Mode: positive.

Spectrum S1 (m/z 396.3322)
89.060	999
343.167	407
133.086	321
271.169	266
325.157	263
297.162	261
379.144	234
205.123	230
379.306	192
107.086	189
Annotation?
Likely formula C20H42O6 ([M+NH4]+, ion C20H46NO6+). Likely class: Organooxygen compounds. Estimated probability 0.97. RT 10.1 min.
Candidates for C20H42O6 [M+NH4]+, with the chance of each: CCCCCCCCOCCOCCOCCOCCOCCOCC (10%) | 2-[2-[2-[2-(2-decoxyethoxy)ethoxy]ethoxy]ethoxy]ethanol, CCCCCCCCCCOCCOCCOCCOCCOCCO (10%) | other (80%)
Fragment ions: m/z 89.060 C4H9O2+ | m/z 107.086 C8H11+ | m/z 133.086 C6H13O3+ | m/z 379.306 C20H43O6+

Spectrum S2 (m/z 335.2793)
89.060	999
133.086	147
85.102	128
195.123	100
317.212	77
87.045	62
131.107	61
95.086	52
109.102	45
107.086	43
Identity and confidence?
Likely formula C18H38O5 ([M+H]+, ion C18H39O5+). Likely class: Organooxygen compounds. Estimated probability 0.94. RT 10.1 min.
Candidates for C18H38O5 [M+H]+, with the chance of each: 2-[2-[2-(2-decoxyethoxy)ethoxy]ethoxy]ethanol, CCCCCCCCCCOCCOCCOCCOCCO (30%) | 2-[2-[2-[2-(3-methylnonoxy)ethoxy]ethoxy]ethoxy]ethanol, CCCCCCC(C)CCOCCOCCOCCOCCO (7%) | 2-[2-[2-[2-(8-methylnonoxy)ethoxy]ethoxy]ethoxy]ethanol, CC(C)CCCCCCCOCCOCCOCCOCCO (6%) | 2-[2-[2-[2-(7-methylnonoxy)ethoxy]ethoxy]ethoxy]ethanol, CCC(C)CCCCCCOCCOCCOCCOCCO (3%) | other (54%)
Fragment ions: m/z 85.102 C6H13+ | m/z 87.045 C4H7O2+ | m/z 95.086 C7H11+ | m/z 107.086 C8H11+ | m/z 109.102 C8H13+ | m/z 131.107 C7H15O2+ | m/z 195.123 C8H19O5+

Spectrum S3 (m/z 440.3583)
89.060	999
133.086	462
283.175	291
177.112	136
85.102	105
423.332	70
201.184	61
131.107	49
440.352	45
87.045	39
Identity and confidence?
Likely formula C22H46O7 ([M+NH4]+, ion C22H50NO7+). Likely class: Organooxygen compounds. Estimated probability 0.98. RT 10.1 min.
Candidates for C22H46O7 [M+NH4]+, with the chance of each: CCCCCCCCCCOCCOCCOCCOCCOCCOCCO (44%) | CC(C)CCCCCCCOCCOCCOCCOCCOCCOCCO (5%) | other (51%)
Fragment ions: m/z 85.102 C6H13+ | m/z 89.060 C4H9O2+ | m/z 131.107 C7H15O2+ | m/z 133.086 C6H13O3+ | m/z 177.112 C8H17O4+ | m/z 283.175 C12H27O7+ | m/z 423.332 C22H47O7+

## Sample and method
Source given for the study: environmental samples
Acquired on: Q Exactive
Preparation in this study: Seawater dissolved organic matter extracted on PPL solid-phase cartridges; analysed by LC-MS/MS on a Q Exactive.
Extract: PPL solid phase extraction
Material: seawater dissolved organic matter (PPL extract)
Setting: coastal survey (SMART)
Dataset: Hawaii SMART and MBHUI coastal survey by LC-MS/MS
Tags: DOM, Hawaii, Non-targeted LC-MS/MS
Repository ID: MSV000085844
